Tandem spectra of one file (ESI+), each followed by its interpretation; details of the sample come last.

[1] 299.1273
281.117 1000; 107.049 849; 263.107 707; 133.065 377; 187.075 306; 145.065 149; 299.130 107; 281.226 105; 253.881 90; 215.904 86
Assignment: Losses: H2O (water) to 281.117, H4O2 (two waters) to 263.107. Tentative: Enterolactone (C18H18O4, [M+H]+), O=C1OCC(Cc2cccc(O)c2)C1Cc1cccc(O)c1, or a close isomer. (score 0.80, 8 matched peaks). RT 3.3 min.

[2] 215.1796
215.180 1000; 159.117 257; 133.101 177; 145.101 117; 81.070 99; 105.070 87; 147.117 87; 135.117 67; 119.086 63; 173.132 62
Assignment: The ion is C16H23+. Confidence 1.00. RT 3.8 min.

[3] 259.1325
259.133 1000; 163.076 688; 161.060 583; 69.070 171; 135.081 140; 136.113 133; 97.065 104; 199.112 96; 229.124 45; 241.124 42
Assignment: Peaks explained: 199.112 C14H15O+, 163.076 C10H11O2+, 161.060 C10H9O2+, 135.081 C9H11O+, 97.065 C6H9O+, 69.070 C5H9+. The ion is C16H19O3+. Confidence 1.00. RT 3.7 min.

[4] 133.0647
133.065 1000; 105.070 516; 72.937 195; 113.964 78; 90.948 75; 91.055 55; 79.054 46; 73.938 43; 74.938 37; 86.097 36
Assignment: The ion is C9H9O+. Confidence 1.00. RT 3.3 min.
Chance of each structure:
  indan-2-one, O=C1Cc2ccccc2C1 as [M+H]+ 0.06
  Phenylacetylcarbinol, CC(=O)C(O)c1ccccc1 as [M+H-H2O]+ 0.05
  something else 0.89

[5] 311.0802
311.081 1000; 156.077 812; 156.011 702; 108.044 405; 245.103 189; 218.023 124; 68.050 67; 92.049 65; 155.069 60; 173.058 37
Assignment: Putatively Sulfadimethoxine (C12H14N4O4S, [M+H]+): COc1cc(NS(=O)(=O)c2ccc(N)cc2)nc(OC)n1 The isomer Sulfadoxine (COc1ncnc(NS(=O)(=O)c2ccc(N)cc2)c1OC) fits about as well. RT 3.7 min.

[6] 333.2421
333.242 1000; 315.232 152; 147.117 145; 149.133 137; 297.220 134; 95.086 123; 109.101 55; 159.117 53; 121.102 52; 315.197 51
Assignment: Main product ions: 315.232 C21H31O2+, 149.133 C11H17+, 147.117 C11H15+. C21H33O3+; most likely C21H32O3 as [M+H]+. No structure assigned. Confidence 0.89. RT 3.4 min.
Chance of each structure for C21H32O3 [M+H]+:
  CC12CCC3C(CCC4CC(O)CCC43C)C1CC=C2C(=O)CO (in silico) 0.10
  Alfaxalone, CC(=O)C1CCC2C3CCC4CC(O)CCC4(C)C3C(=O)CC12C 0.07
  CC(=O)C1=CC(O)C2C3CCC4CC(O)CCC4(C)C3CCC12C 0.06
  CC(=O)C1CC2C3CCC4CC(O)CCC4(C)C3CCC2(C)C1=O 0.04
  CC(=O)C12OC1CC1C3CCC4CC(O)CCC4(C)C3CCC12C 0.03
  something else 0.70

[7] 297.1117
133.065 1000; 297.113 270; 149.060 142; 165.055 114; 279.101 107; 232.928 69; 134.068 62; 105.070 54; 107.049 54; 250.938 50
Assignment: Peaks explained: 149.060 C9H9O2+, 133.065 C9H9O+. Level 3: related to the [M+H-H2O]+ ion of Enterolactone, O=C1OCC(Cc2cccc(O)c2)C1Cc1cccc(O)c1, with +O (+15.9949 Da). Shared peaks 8, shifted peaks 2. Ion formula C18H17O4+. Suggests an extra oxygen (hydroxylated or oxidized form). The scaffold is a hypothesis. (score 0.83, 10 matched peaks). RT 3.6 min.

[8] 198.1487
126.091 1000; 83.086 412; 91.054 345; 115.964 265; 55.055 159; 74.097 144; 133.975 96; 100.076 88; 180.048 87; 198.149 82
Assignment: The ion is C11H20NO2+. Confidence 0.99. RT 3.6 min.

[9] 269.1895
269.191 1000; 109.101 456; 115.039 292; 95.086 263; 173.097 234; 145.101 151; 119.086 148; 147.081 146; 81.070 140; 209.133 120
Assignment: Fragment formulas: 173.097 C12H13O+, 145.101 C11H13+, 109.101 C8H13+, 95.086 C7H11+. The ion is C19H25O+. Confidence 1.00. RT 3.8 min.

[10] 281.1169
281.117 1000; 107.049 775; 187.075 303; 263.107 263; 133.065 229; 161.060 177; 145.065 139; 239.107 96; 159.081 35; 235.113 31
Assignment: Fragments: 263.107 C18H15O2+, 187.075 C12H11O2+, 161.060 C10H9O2+, 145.065 C10H9O+, 133.065 C9H9O+, 107.049 C7H7O+. The ion is C18H17O3+. Confidence 1.00. RT 3.3 min.

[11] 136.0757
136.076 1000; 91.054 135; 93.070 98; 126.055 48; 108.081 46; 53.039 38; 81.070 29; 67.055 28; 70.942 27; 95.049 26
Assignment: The ion is C8H10NO+. Confidence 1.00. RT 3.3 min.

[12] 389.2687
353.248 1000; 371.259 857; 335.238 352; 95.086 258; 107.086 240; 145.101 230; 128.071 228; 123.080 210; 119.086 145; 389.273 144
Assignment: The ion is C24H37O4+. Likely class: Steroids and steroid derivatives. Confidence 1.00. RT 3.7 min.
Chance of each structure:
  9(11),(5beta)-Cholenic acid-3alpha-ol-12-one, CC(CCC(=O)O)C1CCC2C3CCC4CC(O)CCC4(C)C3=CC(=O)C12C as [M+H]+ 0.06
  3beta,7alpha,12alpha-Trihydroxychol-5-en-24-oic Acid, CC(CCC(=O)O)C1CCC2C3C(O)C=C4CC(O)CCC4(C)C3CC(O)C12C as [M+H-H2O]+ 0.05
  something else 0.89

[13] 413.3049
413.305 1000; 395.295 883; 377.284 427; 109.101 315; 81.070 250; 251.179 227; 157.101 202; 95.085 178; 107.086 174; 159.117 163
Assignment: Peaks explained: 395.295 C27H39O2+, 377.284 C27H37O+, 109.101 C8H13+. The ion is C27H41O3+. Confidence 1.00. RT 3.4 min.

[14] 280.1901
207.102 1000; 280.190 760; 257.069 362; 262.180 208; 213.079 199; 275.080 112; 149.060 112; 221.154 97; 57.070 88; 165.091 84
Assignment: The ion is C16H26NO3+. Confidence 0.91. RT 3.5 min.

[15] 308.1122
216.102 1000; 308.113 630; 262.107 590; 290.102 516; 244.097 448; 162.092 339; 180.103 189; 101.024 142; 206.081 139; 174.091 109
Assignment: Main product ions: 290.102 C15H16NO5+, 262.107 C14H16NO4+, 216.102 C13H14NO2+. C15H18NO6+; most likely C15H17NO6 as [M+H]+. No structure assigned. Confidence 0.84. RT 3.6 min.

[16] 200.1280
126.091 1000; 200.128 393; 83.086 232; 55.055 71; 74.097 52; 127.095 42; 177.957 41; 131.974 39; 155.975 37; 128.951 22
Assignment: C10H18NO3+; most likely C10H17NO3 as [M+H]+. No structure assigned. Confidence 0.95. RT 3.3 min.

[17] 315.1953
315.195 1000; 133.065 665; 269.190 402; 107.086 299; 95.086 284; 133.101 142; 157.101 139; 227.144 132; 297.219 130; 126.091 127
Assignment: Assigned ions: 269.190 C19H25O+, 133.065 C9H9O+, 107.086 C8H11+, 95.086 C7H11+. The ion is C20H27O3+. Confidence 1.00. RT 3.7 min.

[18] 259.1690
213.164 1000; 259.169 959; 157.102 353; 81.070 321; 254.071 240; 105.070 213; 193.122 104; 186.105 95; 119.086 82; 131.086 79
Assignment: Fragment formulas: 213.164 C16H21+, 157.102 C12H13+, 105.070 C8H9+, 81.070 C6H9+. The ion is C17H23O2+. Confidence 1.00. RT 3.7 min.

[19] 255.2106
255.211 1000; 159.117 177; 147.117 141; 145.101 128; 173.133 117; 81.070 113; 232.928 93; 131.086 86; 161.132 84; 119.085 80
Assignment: The ion is C19H27+. Confidence 1.00. RT 3.5 min.
Chance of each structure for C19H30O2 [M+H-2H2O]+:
  CC12C=CCC1C1C(O)CC3CC(O)CCC3(C)C1CC2 0.08
  CC12C=CC3C(CCC4CC(O)CCC43C)C1CCC2O 0.05
  Cetadiol, CC12CCC3C(CC=C4CC(O)CCC43C)C1CC(O)C2 0.03
  something else 0.84

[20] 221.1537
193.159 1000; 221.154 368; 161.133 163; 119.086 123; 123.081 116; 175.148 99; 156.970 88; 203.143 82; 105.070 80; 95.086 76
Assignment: The ion is C14H21O2+. Confidence 1.00. RT 3.8 min.

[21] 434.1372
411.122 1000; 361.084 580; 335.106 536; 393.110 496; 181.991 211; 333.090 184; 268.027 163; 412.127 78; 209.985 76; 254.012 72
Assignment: No annotation. RT 3.4 min.

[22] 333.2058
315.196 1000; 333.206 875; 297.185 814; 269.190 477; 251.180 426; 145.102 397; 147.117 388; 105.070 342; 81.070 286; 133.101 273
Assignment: Main product ions: 315.196 C20H27O3+, 297.185 C20H25O2+, 269.190 C19H25O+. C20H29O4+; most likely C20H28O4 as [M+H]+. No structure assigned. Confidence 0.73. RT 3.8 min.

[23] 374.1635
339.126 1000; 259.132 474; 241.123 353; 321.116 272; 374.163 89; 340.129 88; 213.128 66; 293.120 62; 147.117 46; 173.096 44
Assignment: Fragments: 339.126 C17H23O5S+, 259.132 C16H19O3+. C17H28NO6S+; most likely C17H24O6S as [M+NH4]+. No structure assigned. Confidence 0.96. RT 3.5 min.

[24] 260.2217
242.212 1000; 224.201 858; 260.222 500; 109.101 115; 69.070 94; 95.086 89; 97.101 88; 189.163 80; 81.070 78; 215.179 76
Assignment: Fragments: 242.212 C14H28NO2+, 224.201 C14H26NO+, 109.101 C8H13+. C14H30NO3+; most likely C14H29NO3 as [M+H]+. No structure assigned. Confidence 0.99. RT 3.6 min.

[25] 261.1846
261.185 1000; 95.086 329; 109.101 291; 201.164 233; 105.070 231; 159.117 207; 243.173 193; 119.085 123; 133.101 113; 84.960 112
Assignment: Precursor ion composition C17H25O2+; no structure assigned. RT 3.6 min.

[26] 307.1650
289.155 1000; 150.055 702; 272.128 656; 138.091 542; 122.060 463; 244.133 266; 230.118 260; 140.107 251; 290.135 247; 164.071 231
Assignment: The ion is C16H23N2O4+. Confidence 0.98. RT 3.5 min.

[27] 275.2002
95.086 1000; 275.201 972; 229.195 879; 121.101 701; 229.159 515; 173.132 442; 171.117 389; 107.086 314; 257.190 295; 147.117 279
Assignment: Assigned ions: 229.195 C17H25+, 229.159 C16H21O+, 121.101 C9H13+, 95.086 C7H11+. The ion is C18H27O2+. Confidence 1.00. RT 3.6 min.

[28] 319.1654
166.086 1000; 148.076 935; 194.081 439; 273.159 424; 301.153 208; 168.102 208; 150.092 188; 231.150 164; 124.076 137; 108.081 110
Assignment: C17H23N2O4+; most likely C17H22N2O4 as [M+H]+. No structure assigned. Confidence 0.79. RT 3.6 min.

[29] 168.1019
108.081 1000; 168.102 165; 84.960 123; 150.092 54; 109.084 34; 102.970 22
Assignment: Fragment formulas: 150.092 C9H12NO+, 108.081 C7H10N+. C9H14NO2+; most likely C9H13NO2 as [M+H]+. No structure assigned. Confidence 0.99. RT 3.4 min.

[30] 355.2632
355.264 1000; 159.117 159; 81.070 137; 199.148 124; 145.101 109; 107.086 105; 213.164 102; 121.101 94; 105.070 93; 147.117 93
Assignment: Assigned ions: 199.148 C15H19+, 159.117 C12H15+, 145.101 C11H13+, 81.070 C6H9+. The ion is C24H35O2+. Likely class: Steroids and steroid derivatives. Confidence 1.00. RT 3.8 min.
Chance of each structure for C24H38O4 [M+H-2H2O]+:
  Apocholic acid, CC(CCC(=O)O)C1CCC2=C3CCC4CC(O)CCC4(C)C3CC(O)C21C 0.07
  3a,7k-chenodeoxy-cholic-acid, CC(CCC(=O)O)C1CCC2C3C(=O)CC4CC(O)CCC4(C)C3CCC12C 0.04
  something else 0.89

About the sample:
Sample origin: Rattus norvegicus
Acquired on: Q Exactive
Preparation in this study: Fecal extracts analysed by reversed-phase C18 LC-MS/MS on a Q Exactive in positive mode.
Treatment: control diet
Material: feces
Setting: normal light-dark cycle
Dataset: ONR Primary - Rat - fecal
Tags: ONR, Stool, metabolomics, sleep, GNPS
